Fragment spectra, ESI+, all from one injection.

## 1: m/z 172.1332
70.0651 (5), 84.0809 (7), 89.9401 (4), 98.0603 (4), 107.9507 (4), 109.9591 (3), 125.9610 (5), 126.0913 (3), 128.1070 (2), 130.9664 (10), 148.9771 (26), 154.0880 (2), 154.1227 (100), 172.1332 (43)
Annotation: C9H18NO2+; most likely C9H17NO2 as [M+H]+. No structure assigned. Confidence 0.92. Eluted at 56 s.
Peak assignments: 70.0651 C4H8N+ | 84.0809 C5H10N+ loss of C4H8O2 | 154.1227 C9H16NO+ loss of H2O | 172.1332 C9H18NO2+ precursor

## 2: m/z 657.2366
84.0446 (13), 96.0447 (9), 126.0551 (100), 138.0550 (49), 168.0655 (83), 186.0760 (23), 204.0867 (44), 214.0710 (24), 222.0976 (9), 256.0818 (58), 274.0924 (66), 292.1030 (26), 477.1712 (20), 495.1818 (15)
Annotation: Ion formula C25H41N2O18+; adduct and structure open. Likely class: Organooxygen compounds. Confidence 1.00. Eluted at 60 s.
Peak assignments: 84.0446 C4H6NO+ | 96.0447 C5H6NO+ | 126.0551 C6H8NO2+ | 138.0550 C7H8NO2+ | 168.0655 C8H10NO3+ | 186.0760 C8H12NO4+ | 204.0867 C8H14NO5+ | 214.0710 C9H12NO5+ | 222.0976 C8H16NO6+ | 256.0818 C11H14NO6+ | 274.0924 C11H16NO7+ | 292.1030 C11H18NO8+ | 477.1712 C19H29N2O12+ | 495.1818 C19H31N2O13+

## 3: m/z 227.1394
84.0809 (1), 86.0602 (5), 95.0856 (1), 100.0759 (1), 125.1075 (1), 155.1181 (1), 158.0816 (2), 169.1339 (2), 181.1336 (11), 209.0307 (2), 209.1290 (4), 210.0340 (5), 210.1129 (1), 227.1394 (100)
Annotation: Ion formula C11H19N2O3+; adduct and structure open. Confidence 0.98. Eluted at 65 s.
Peak assignments: 84.0809 C5H10N+ | 86.0602 C4H8NO+ | 95.0856 C7H11+ | 100.0759 C5H10NO+ | 125.1075 C7H13N2+ | 155.1181 C8H15N2O+ loss of C3H4O2 | 158.0816 C7H12NO3+ loss of C4H7N | 169.1339 C9H17N2O+ loss of C2H2O2 | 181.1336 C10H17N2O+ loss of CH2O2 | 209.1290 C11H17N2O2+ loss of H2O | 210.1129 C11H16NO3+ loss of NH3 | 227.1394 C11H19N2O3+ precursor

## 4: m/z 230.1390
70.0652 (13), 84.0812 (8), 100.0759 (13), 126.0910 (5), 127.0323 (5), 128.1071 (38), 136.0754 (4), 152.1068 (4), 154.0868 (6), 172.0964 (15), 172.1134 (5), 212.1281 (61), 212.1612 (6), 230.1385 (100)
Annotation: C11H20NO4+; most likely C11H19NO4 as [M+H]+. No structure assigned. Confidence 0.83. Eluted at 57 s.
Peak assignments: 70.0652 C4H8N+ | 84.0812 C5H10N+ | 100.0759 C5H10NO+ | 126.0910 C7H12NO+ | 128.1071 C7H14NO+ | 136.0754 C8H10NO+ loss of C3H10O3 | 152.1068 C9H14NO+ loss of C2H6O3 | 154.0868 C8H12NO2+ loss of C3H8O2 | 172.0964 C8H14NO3+ loss of C3H6O | 212.1281 C11H18NO3+ loss of H2O | 230.1385 C11H20NO4+ precursor

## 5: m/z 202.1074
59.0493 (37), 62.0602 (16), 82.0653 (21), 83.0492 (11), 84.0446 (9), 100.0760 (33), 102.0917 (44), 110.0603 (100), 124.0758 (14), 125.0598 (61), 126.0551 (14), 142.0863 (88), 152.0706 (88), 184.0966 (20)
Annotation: Ion formula C9H16NO4+; adduct and structure open. Confidence 0.93. Eluted at 74 s.
Peak assignments: 59.0493 C3H7O+ | 62.0602 C2H8NO+ | 82.0653 C5H8N+ | 83.0492 C5H7O+ | 84.0446 C4H6NO+ | 100.0760 C5H10NO+ | 102.0917 C5H12NO+ | 110.0603 C6H8NO+ loss of C3H8O3 | 124.0758 C7H10NO+ loss of C2H6O3 | 125.0598 C7H9O2+ loss of C2H7NO2 | 126.0551 C6H8NO2+ loss of C3H8O2 | 142.0863 C7H12NO2+ loss of C2H4O2 | 152.0706 C8H10NO2+ loss of CH6O2 | 184.0966 C9H14NO3+ loss of H2O

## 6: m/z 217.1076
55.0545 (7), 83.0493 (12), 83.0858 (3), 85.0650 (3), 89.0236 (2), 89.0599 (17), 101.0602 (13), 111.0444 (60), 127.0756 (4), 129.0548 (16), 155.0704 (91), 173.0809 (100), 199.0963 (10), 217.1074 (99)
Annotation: Ion formula C10H17O5+; adduct and structure open. Confidence 0.95. Eluted at 27 s.
Peak assignments: 55.0545 C4H7+ | 83.0493 C5H7O+ | 89.0599 C4H9O2+ | 101.0602 C5H9O2+ | 111.0444 C6H7O2+ | 127.0756 C7H11O2+ loss of C3H6O3 | 129.0548 C6H9O3+ loss of C4H8O2 | 155.0704 C8H11O3+ loss of C2H6O2 | 173.0809 C8H13O4+ loss of C2H4O | 199.0963 C10H15O4+ loss of H2O | 217.1074 C10H17O5+ precursor

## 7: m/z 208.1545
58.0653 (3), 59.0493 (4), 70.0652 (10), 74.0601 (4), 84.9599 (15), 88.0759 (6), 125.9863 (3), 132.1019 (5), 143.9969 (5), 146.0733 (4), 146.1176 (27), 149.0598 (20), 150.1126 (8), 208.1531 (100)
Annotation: Ion formula C9H22NO4+; adduct and structure open. Confidence 0.93. Eluted at 60 s.
Peak assignments: 58.0653 C3H8N+ | 59.0493 C3H7O+ | 70.0652 C4H8N+ | 74.0601 C3H8NO+ | 88.0759 C4H10NO+ | 132.1019 C6H14NO2+ loss of C3H8O2 | 146.1176 C7H16NO2+ loss of C2H6O2 | 150.1126 C6H16NO3+ loss of C3H6O | 208.1531 C9H22NO4+ precursor

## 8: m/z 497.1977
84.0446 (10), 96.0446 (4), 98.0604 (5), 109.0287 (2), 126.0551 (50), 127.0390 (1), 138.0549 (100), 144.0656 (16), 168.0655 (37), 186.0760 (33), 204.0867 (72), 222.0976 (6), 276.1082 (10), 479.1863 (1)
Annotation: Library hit: (NAG)(NAM)-None; C19H32N2O13; [M+H]+; CC(=O)NC1C(OC2C(CO)OC(O)C(NC(C)=O)C2OC(C)C(=O)O)OC(CO)C(O)C1O. Compound class: Organooxygen compounds. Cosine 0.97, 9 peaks. Eluted at 60 s.
Peak assignments: 84.0446 C4H6NO+ | 98.0604 C5H8NO+ | 126.0551 C6H8NO2+ | 138.0549 C7H8NO2+ | 144.0656 C6H10NO3+ | 168.0655 C8H10NO3+ | 186.0760 C8H12NO4+ | 204.0867 C8H14NO5+ HexNAc oxonium | 276.1082 C11H18NO7+ (*C1C(CO)OC(O)C(NC(C)=O)C1OC(C)C(=O)O)

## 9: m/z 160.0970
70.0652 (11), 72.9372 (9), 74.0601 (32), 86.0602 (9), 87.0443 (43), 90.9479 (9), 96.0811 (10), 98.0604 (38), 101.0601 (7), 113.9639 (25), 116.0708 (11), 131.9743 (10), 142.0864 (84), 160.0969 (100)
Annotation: Ion formula C7H14NO3+; adduct and structure open. Confidence 0.99. Eluted at 62 s.
Peak assignments: 70.0652 C4H8N+ loss of C3H6O3 | 74.0601 C3H8NO+ loss of C4H6O2 | 86.0602 C4H8NO+ loss of C3H6O2 | 87.0443 C4H7O2+ loss of C3H7NO | 96.0811 C6H10N+ loss of CH2O2 + H2O | 98.0604 C5H8NO+ loss of C2H6O2 | 101.0601 C5H9O2+ loss of C2H5NO | 116.0708 C5H10NO2+ loss of C2H4O | 142.0864 C7H12NO2+ loss of H2O | 160.0969 C7H14NO3+ precursor

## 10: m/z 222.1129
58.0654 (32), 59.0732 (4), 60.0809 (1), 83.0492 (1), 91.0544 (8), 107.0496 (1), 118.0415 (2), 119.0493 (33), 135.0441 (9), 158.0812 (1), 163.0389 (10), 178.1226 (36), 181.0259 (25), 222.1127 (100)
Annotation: Ion formula C12H16NO3+; adduct and structure open. Confidence 1.00. Eluted at 86 s.
Ranked candidates for C12H16NO3 [M]+: C[N+](C)(C)CC(=O)c1ccc(C(=O)O)cc1 (in silico), p=9% | C[N+](C)(C)C(C(=O)O)C(=O)c1ccccc1 (in silico), p=7% | none of these, p=84%
Peak assignments: 58.0654 C3H8N+ | 91.0544 C7H7+ | 119.0493 C8H7O+ | 135.0441 C8H7O2+ loss of C4H9NO | 163.0389 C9H7O3+ loss of C3H9N | 178.1226 C11H16NO+ loss of CO2 | 222.1127 C12H16NO3+ precursor

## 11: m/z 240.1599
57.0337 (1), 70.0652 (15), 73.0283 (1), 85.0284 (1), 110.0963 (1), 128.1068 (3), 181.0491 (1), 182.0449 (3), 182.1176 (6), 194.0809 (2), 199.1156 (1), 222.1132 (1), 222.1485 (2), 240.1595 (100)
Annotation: Ion formula C13H22NO3+; adduct and structure open. Confidence 1.00. Eluted at 63 s.
Peak assignments: 57.0337 C3H5O+ | 70.0652 C4H8N+ | 73.0283 C3H5O2+ | 85.0284 C4H5O2+ | 110.0963 C7H12N+ | 128.1068 C7H14NO+ | 182.1176 C10H16NO2+ loss of C3H6O | 222.1485 C13H20NO2+ loss of H2O | 240.1595 C13H22NO3+ precursor

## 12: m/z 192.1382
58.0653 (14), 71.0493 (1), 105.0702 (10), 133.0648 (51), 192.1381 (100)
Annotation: Ion formula C12H18NO+; adduct and structure open. Confidence 0.91. Eluted at 56 s.
Ranked candidates for C12H18NO [M]+: (4-acetylphenyl)methyl-trimethylazanium, CC(=O)c1ccc(C[N+](C)(C)C)cc1, p=30% | none of these, p=70%
Peak assignments: 58.0653 C3H8N+ | 105.0702 C8H9+ loss of C4H9NO | 133.0648 C9H9O+ loss of C3H9N | 192.1381 C12H18NO+ precursor

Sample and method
Source given for the study: Cyanobacteria
Instrument: Q Exactive
Preparation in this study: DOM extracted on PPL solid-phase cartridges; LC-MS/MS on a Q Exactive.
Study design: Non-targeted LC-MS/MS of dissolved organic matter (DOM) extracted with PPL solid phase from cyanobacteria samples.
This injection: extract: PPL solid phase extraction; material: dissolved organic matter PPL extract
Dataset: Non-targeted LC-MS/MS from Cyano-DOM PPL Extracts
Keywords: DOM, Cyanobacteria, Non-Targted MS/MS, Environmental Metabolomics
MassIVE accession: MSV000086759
